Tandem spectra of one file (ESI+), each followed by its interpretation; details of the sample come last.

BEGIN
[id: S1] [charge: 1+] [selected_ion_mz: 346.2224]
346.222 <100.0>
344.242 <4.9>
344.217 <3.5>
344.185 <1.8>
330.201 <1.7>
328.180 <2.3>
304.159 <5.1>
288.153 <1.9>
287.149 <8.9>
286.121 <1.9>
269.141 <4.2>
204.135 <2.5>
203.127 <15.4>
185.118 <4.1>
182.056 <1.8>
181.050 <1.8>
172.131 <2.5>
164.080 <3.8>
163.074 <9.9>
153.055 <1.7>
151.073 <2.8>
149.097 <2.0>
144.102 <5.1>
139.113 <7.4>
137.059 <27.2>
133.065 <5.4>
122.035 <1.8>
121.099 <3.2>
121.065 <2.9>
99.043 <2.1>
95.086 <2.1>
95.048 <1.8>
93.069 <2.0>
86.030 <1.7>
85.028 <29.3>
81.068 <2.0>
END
Lipid: CAR 10:1;O2 (C17H31NO6, [M+H]+). RT = 2.9 min.
Fragment ions: 85.028: C4H5O2+; 95.086: C7H11+; 99.043: C5H7O2+; 121.065: C8H9O+; 133.065: C9H9O+; 137.059: C8H9O2+; 144.102: C7H14NO2+; 163.074: C10H11O2+; 181.050: C9H9O4+; 185.118: C10H17O3+; 203.127: C10H19O4+; 287.149: C14H23O6+ loss of C3H9N; 346.222: C17H32NO6+ precursor

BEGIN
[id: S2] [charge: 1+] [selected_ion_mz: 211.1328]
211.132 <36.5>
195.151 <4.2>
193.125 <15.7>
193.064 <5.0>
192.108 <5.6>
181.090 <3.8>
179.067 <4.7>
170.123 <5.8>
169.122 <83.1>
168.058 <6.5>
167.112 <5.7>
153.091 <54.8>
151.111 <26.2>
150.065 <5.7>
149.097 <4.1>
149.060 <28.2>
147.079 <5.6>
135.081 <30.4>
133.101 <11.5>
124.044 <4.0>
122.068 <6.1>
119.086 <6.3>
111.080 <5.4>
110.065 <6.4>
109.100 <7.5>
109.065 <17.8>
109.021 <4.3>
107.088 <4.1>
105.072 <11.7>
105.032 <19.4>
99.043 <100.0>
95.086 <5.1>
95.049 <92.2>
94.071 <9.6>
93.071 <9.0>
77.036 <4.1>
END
Ion formula C12H19O3+; adduct and structure open. Confidence 1.00. RT = 2.8 min.
Fragment ions: 93.071: C7H9+; 95.049: C6H7O+; 95.086: C7H11+; 99.043: C5H7O2+; 105.032: C7H5O+; 109.065: C7H9O+; 109.100: C8H13+; 111.080: C7H11O+; 119.086: C9H11+ loss of C3H8O3; 133.101: C10H13+ loss of C2H6O3; 149.060: C9H9O2+ loss of C3H10O; 151.111: C10H15O+ loss of C2H4O2; 153.091: C9H13O2+ loss of C3H6O; 169.122: C10H17O2+ loss of C2H2O; 211.132: C12H19O3+ precursor

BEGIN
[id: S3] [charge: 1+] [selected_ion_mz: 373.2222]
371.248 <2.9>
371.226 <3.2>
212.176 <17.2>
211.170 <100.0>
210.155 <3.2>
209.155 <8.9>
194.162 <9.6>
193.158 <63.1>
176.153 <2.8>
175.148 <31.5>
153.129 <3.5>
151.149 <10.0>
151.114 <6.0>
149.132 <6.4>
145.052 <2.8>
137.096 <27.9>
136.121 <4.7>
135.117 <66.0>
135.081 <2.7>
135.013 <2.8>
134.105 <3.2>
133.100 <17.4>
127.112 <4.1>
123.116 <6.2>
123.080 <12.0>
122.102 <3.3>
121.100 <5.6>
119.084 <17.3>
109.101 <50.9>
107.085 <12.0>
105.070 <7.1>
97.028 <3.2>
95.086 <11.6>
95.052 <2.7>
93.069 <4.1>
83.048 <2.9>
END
Level 2: C19H32O7 | [M+H]+ | CC1=C(CCC(C)OC2OC(CO)C(O)C(O)C2O)C(C)(C)CC(=O)C1 Alternative with the same formula: 3,5,5-Trimethyl-4-[3-(beta-D-glucopyranosyloxy)butyl]-2-cyclohexene-1-one (CC1=CC(=O)CC(C)(C)C1CCC(C)OC1OC(CO)C(O)C(O)C1O). RT = 3.0 min.
Fragment ions: 83.048: C5H7O+; 93.069: C7H9+; 95.086: C7H11+; 97.028: C5H5O2+; 105.070: C8H9+; 107.085: C8H11+; 109.101: C8H13+; 119.084: C9H11+; 121.100: C9H13+; 123.080: C8H11O+; 123.116: C9H15+; 133.100: C10H13+; 135.117: C10H15+; 137.096: C9H13O+; 149.132: C11H17+; 175.148: C13H19+; 193.158: C13H21O+

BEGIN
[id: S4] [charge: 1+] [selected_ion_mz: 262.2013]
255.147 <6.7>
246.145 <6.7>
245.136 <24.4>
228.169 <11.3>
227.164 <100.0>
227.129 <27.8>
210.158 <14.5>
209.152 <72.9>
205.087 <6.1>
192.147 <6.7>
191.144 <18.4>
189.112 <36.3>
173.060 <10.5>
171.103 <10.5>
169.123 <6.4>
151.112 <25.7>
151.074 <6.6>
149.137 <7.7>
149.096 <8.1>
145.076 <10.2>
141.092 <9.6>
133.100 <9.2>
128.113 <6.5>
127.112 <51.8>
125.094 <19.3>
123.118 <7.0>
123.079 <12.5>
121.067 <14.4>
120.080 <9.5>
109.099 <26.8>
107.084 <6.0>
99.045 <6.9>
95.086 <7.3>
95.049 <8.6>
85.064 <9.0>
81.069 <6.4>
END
Ion formula C13H28NO4+; adduct and structure open. Another ion of the same compound would help confirm this. Confidence 0.96. RT = 3.0 min.
Fragment ions: 81.069: C6H9+; 85.064: C5H9O+; 95.049: C6H7O+; 95.086: C7H11+; 123.118: C9H15+; 127.112: C8H15O+; 133.100: C10H13+; 149.096: C10H13O+; 151.112: C10H15O+; 169.123: C10H17O2+ loss of C3H11NO2; 189.112: C9H17O4+ loss of C4H11N; 209.152: C13H21O2+ loss of 2 H2O + NH3; 227.164: C13H23O3+ loss of H2O + NH3

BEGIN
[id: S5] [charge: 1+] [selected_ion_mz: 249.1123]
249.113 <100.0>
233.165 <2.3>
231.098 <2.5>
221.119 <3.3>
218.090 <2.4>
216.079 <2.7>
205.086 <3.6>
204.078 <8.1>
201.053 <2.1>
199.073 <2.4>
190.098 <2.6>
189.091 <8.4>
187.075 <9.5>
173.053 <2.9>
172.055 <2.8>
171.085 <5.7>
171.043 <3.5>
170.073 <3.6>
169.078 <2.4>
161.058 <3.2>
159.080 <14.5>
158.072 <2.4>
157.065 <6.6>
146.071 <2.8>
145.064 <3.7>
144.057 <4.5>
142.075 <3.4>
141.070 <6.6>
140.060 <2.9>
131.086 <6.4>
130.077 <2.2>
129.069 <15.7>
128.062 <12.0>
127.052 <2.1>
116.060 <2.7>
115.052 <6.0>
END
Ion formula C14H17O4+; adduct and structure open. Confidence 1.00. RT = 2.8 min.
Fragment ions: 128.062: C10H8+•; 129.069: C10H9+; 130.077: C10H10+•; 131.086: C10H11+; 141.070: C11H9+; 144.057: C10H8O+•; 145.064: C10H9O+; 157.065: C11H9O+ loss of C3H8O3; 158.072: C11H10O+•; 159.080: C11H11O+ loss of C3H6O3; 170.073: C12H10O+•; 171.043: C11H7O2+ loss of C3H10O2; 187.075: C12H11O2+ loss of C2H6O2; 189.091: C12H13O2+ loss of C2H4O2; 190.098: C12H14O2+•; 204.078: C12H12O3+•; 205.086: C12H13O3+ loss of C2H4O; 216.079: C13H12O3+•; 249.113: C14H17O4+ precursor

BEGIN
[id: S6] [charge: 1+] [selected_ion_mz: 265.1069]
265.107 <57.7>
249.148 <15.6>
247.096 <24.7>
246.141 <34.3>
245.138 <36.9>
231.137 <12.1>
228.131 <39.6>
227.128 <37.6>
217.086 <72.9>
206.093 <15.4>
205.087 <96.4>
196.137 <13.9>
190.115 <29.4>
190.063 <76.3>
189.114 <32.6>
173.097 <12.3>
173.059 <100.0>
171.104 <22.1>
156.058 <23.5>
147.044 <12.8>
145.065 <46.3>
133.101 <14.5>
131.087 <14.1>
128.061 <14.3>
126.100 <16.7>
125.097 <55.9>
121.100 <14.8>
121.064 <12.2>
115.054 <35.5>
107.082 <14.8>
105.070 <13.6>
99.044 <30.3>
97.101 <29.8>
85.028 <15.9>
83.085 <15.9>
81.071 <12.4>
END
Ion formula C14H17O5+; adduct and structure open. Confidence 0.98. RT = 2.9 min.
Candidates for C14H16O5 [M+H]+, with the chance of each: 6% Scytalol D, COc1cc(O)c2c(c1)C(O)C(CC(C)=O)CC2=O; 5% COC1=CC(=O)C2CC=CC(CC(=O)O)C2(C)C1=O; 4% C=CC1C2C(=O)C3(OC)OCC1C3C=C2C(=O)OC; 85% not listed
Fragment ions: 83.085: C6H11+; 85.028: C4H5O2+; 97.101: C7H13+; 99.044: C5H7O2+; 105.070: C8H9+; 115.054: C9H7+; 121.064: C8H9O+; 125.097: C8H13O+; 128.061: C10H8+•; 133.101: C10H13+; 145.065: C10H9O+; 147.044: C9H7O2+; 173.059: C11H9O2+ loss of C3H8O3; 173.097: C12H13O+ loss of C2H4O4; 190.063: C11H10O3+•; 206.093: C12H14O3+•; 217.086: C13H13O3+ loss of CH4O2; 247.096: C14H15O4+ loss of H2O; 265.107: C14H17O5+ precursor

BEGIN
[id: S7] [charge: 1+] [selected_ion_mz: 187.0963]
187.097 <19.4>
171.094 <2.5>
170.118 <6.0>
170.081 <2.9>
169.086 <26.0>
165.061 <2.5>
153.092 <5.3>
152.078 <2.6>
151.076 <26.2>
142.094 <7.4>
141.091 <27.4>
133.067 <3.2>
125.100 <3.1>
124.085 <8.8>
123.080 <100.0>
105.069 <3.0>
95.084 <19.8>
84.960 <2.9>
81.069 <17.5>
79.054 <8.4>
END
Likely formula C9H14O4 ([M+H]+, ion C9H15O4+). Confidence 0.92. RT = 2.8 min.
Fragment ions: 79.054: C6H7+; 81.069: C6H9+; 95.084: C7H11+ loss of C2H4O4; 123.080: C8H11O+ loss of CH2O2 + H2O; 141.091: C8H13O2+ loss of CH2O2; 151.076: C9H11O2+ loss of 2 H2O; 169.086: C9H13O3+ loss of H2O; 187.097: C9H15O4+ precursor

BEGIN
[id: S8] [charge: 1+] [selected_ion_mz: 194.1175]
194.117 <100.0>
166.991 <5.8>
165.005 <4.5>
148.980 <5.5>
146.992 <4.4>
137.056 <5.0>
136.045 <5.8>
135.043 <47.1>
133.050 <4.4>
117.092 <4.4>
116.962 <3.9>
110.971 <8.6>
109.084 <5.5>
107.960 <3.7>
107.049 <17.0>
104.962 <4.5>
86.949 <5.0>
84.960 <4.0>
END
Ion formula C11H16NO2+; adduct and structure open. Confidence 0.97. RT = 2.5 min.
Fragment ions: 107.049: C7H7O+ loss of C4H9NO; 135.043: C8H7O2+ loss of C3H9N; 194.117: C11H16NO2+ precursor

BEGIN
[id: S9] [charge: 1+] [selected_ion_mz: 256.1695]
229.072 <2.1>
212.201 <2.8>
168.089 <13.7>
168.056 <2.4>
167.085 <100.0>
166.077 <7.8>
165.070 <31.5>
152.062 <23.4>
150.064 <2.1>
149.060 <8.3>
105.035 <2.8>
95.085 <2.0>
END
Ion formula C17H22NO+; adduct and structure open. Class: Benzene and substituted derivatives. Confidence 1.00. RT = 3.2 min.
Fragment ions: 152.062: C12H8+•; 167.085: C13H11+ loss of C4H11NO

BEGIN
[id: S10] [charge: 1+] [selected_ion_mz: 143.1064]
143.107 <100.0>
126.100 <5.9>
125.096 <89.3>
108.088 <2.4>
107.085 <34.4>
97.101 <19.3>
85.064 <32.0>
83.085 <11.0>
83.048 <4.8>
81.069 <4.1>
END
Ion formula C8H15O2+; adduct and structure open. Confidence 1.00. RT = 2.6 min.
Fragment ions: 81.069: C6H9+ loss of C2H6O2; 83.048: C5H7O+ loss of C3H8O; 83.085: C6H11+ loss of C2H4O2; 85.064: C5H9O+ loss of C3H6O; 97.101: C7H13+ loss of CH2O2; 107.085: C8H11+ loss of 2 H2O; 125.096: C8H13O+ loss of H2O; 143.107: C8H15O2+ precursor

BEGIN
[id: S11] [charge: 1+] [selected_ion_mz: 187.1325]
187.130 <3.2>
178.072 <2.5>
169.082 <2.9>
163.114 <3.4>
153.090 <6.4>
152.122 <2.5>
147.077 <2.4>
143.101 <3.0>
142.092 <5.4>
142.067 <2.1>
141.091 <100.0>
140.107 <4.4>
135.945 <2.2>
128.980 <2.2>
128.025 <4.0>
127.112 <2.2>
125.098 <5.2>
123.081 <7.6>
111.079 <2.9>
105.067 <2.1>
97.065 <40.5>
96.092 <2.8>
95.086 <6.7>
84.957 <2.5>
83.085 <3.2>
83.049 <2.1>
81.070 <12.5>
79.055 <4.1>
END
Likely formula C10H18O3 ([M+H]+, ion C10H19O3+). Confidence 0.91. RT = 2.9 min.
Candidates for C10H18O3 [M+H]+, with the chance of each: 9% ethyl 3-(oxan-3-yl)propanoate, CCOC(=O)CCC1CCCOC1; 4% ethyl 2-(2-methyloxan-4-yl)acetate, CCOC(=O)CC1CCOC(C)C1; 87% not listed
Fragment ions: 79.055: C6H7+; 81.070: C6H9+; 95.086: C7H11+ loss of C3H8O3; 97.065: C6H9O+ loss of C4H10O2; 123.081: C8H11O+ loss of C2H8O2; 141.091: C8H13O2+ loss of C2H6O; 153.090: C9H13O2+ loss of CH6O

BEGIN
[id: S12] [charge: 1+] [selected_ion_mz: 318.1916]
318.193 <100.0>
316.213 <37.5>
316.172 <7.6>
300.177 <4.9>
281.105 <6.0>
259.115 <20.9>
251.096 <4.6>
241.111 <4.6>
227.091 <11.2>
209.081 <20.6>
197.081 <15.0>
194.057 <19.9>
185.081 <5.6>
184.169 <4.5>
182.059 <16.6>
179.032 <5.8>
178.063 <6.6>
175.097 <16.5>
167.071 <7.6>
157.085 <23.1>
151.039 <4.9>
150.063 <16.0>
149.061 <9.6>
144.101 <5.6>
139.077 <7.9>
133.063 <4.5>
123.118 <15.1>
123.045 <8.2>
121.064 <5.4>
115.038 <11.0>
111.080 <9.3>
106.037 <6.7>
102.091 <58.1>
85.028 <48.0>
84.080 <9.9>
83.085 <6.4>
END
CAR 8:1;O2, C15H27NO6, [M+H]+; acylcarnitine by its class-specific fragments. RT = 2.7 min.
Fragment ions: 83.085: C6H11+; 84.080: C5H10N+; 85.028: C4H5O2+; 102.091: C5H12NO+; 111.080: C7H11O+; 121.064: C8H9O+; 144.101: C7H14NO2+; 151.039: C8H7O3+; 157.085: C8H13O3+; 175.097: C8H15O4+; 184.169: C11H22NO+; 185.081: C9H13O4+; 318.193: C15H28NO6+ precursor

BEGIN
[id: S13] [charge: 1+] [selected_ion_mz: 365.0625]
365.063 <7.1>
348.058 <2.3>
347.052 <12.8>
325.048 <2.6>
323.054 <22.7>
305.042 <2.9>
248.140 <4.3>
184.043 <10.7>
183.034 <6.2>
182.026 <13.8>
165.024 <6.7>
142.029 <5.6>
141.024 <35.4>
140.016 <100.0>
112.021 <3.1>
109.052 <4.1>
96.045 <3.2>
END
Likely formula C16H16N2O4S2 ([M+H]+, ion C16H17N2O4S2+). Class: Benzene and substituted derivatives. Confidence 0.95. RT = 3.0 min.
Candidates for C16H16N2O4S2 [M+H]+, with the chance of each: 30% CC(=O)Nc1ccc(O)c(SSc2cc(NC(C)=O)ccc2O)c1; 7% CC(=O)Nc1ccc(SSc2ccc(NC(C)=O)c(O)c2)cc1O (in silico); 63% not listed
Fragment ions: 140.016: C6H6NOS+; 141.024: C6H7NOS+•; 182.026: C8H8NO2S+; 184.043: C8H10NO2S+; 365.063: C16H17N2O4S2+ precursor

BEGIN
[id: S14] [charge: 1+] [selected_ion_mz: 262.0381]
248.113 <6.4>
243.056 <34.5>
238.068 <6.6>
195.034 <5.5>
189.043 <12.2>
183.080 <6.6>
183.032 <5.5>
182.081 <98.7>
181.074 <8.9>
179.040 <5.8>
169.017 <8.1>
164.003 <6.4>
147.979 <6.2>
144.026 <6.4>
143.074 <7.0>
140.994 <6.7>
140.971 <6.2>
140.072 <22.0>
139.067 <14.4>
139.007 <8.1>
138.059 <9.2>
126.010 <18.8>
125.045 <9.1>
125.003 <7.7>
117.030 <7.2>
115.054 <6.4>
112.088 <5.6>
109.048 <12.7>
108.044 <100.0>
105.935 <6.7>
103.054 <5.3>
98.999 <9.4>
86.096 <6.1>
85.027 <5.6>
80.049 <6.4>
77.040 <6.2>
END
Likely formula C9H11NO6S ([M+H]+, ion C9H12NO6S+). Class: Organic sulfuric acids and derivatives. Confidence 0.96. RT = 2.5 min.
Candidates for C9H11NO6S [M+H]+, with the chance of each: 38% 2-methoxyacetaminophen sulfate, COc1cc(OS(=O)(=O)O)ccc1NC(C)=O; 15% (4-acetamido-2-methoxyphenyl) hydrogen sulfate, COc1cc(NC(C)=O)ccc1OS(=O)(=O)O; 47% not listed
Fragment ions: 80.049: C5H6N+; 85.027: C4H5O2+; 103.054: C8H7+; 108.044: C6H6NO+; 115.054: C9H7+; 169.017: C4H9O5S+ loss of C5H3NO; 182.081: C9H12NO3+ loss of SO3

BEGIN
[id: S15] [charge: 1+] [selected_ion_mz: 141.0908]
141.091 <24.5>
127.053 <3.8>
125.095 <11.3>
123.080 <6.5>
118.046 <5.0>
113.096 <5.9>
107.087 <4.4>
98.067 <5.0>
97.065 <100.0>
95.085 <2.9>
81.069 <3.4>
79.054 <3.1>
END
Ion formula C8H13O2+; adduct and structure open. Confidence 0.99. RT = 2.7 min.
Fragment ions: 97.065: C6H9O+ loss of C2H4O; 113.096: C7H13O+ loss of CO; 123.080: C8H11O+ loss of H2O; 141.091: C8H13O2+ precursor

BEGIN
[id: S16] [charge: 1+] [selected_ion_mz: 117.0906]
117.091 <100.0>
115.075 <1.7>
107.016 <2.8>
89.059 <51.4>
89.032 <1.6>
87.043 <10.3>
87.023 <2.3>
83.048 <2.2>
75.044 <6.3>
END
Likely formula C6H12O2 ([M+H]+, ion C6H13O2+). Class: Fatty Acyls. Confidence 0.97. RT = 3.3 min.
Candidates for C6H12O2 [M+H]+, with the chance of each: 37% hexanoate, CCCCCC(=O)O; 7% 4-Methylvaleric acid, CC(C)CCC(=O)O; 4% 2-Methylvaleric Acid, CCCC(C)C(=O)O; 3% 2,2-dimethylbutyric acid, CCC(C)(C)C(=O)O; 3% 2-ethylbutyric acid, CCC(CC)C(=O)O; 46% not listed
Fragment ions: 75.044: C3H7O2+ loss of C3H6; 83.048: C5H7O+ loss of CH6O; 87.043: C4H7O2+ loss of C2H6; 89.059: C4H9O2+ loss of C2H4; 117.091: C6H13O2+ precursor

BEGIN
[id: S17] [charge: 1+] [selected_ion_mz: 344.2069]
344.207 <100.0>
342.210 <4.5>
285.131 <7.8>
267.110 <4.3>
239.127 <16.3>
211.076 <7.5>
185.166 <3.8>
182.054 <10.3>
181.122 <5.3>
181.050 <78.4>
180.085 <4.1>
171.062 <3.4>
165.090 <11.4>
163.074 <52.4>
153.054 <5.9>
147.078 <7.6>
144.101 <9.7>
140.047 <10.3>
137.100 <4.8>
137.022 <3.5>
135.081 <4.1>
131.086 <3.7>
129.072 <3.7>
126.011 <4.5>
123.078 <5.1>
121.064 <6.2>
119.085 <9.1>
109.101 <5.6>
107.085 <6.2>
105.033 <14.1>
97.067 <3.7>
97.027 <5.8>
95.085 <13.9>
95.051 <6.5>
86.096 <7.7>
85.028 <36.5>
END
Fragments are those of a acylcarnitine. Mass fits CAR 10:2;O2, C17H29NO6, as [M+H]+. RT = 2.9 min.
Fragment ions: 85.028: C4H5O2+; 86.096: C5H12N+; 95.085: C7H11+; 105.033: C7H5O+; 107.085: C8H11+; 109.101: C8H13+; 119.085: C9H11+; 121.064: C8H9O+; 135.081: C9H11O+; 137.022: C7H5O3+; 140.047: C7H8O3+•; 153.054: C8H9O3+; 165.090: C10H13O2+; 181.050: C9H9O4+; 181.122: C11H17O2+; 239.127: C13H19O4+; 344.207: C17H30NO6+ precursor

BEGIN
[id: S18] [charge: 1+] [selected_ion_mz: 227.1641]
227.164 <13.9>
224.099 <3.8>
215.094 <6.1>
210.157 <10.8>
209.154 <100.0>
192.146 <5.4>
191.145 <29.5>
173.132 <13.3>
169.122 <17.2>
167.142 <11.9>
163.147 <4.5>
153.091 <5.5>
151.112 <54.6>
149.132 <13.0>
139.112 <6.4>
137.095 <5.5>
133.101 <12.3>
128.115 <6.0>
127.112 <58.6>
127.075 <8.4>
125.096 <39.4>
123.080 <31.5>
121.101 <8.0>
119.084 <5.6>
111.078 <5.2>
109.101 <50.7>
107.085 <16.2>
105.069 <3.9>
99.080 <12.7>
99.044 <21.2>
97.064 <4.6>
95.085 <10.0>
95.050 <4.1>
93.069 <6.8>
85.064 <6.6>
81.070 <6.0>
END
Ion formula C13H23O3+; adduct and structure open. Confidence 1.00. RT = 3.0 min.
Fragment ions: 81.070: C6H9+; 85.064: C5H9O+; 93.069: C7H9+; 95.050: C6H7O+; 95.085: C7H11+; 97.064: C6H9O+; 99.044: C5H7O2+; 99.080: C6H11O+; 107.085: C8H11+; 109.101: C8H13+; 121.101: C9H13+; 123.080: C8H11O+; 125.096: C8H13O+; 127.075: C7H11O2+; 127.112: C8H15O+; 133.101: C10H13+ loss of C3H10O3; 137.095: C9H13O+ loss of C4H10O2; 139.112: C9H15O+ loss of C4H8O2; 149.132: C11H17+ loss of C2H6O3; 151.112: C10H15O+ loss of C3H8O2; 153.091: C9H13O2+ loss of C4H10O; 167.142: C11H19O+ loss of C2H4O2; 169.122: C10H17O2+ loss of C3H6O; 173.132: C13H17+ loss of 3 H2O; 209.154: C13H21O2+ loss of H2O; 227.164: C13H23O3+ precursor

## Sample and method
Organism or sample type: Homo sapiens
Acquired on: maXis
Study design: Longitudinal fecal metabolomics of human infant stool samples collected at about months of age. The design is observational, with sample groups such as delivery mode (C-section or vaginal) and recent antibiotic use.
Sample: extract: 90% EtOH; clinical group: vaginal birth; material: stool; treatment: antibiotic use within <6 months
Title: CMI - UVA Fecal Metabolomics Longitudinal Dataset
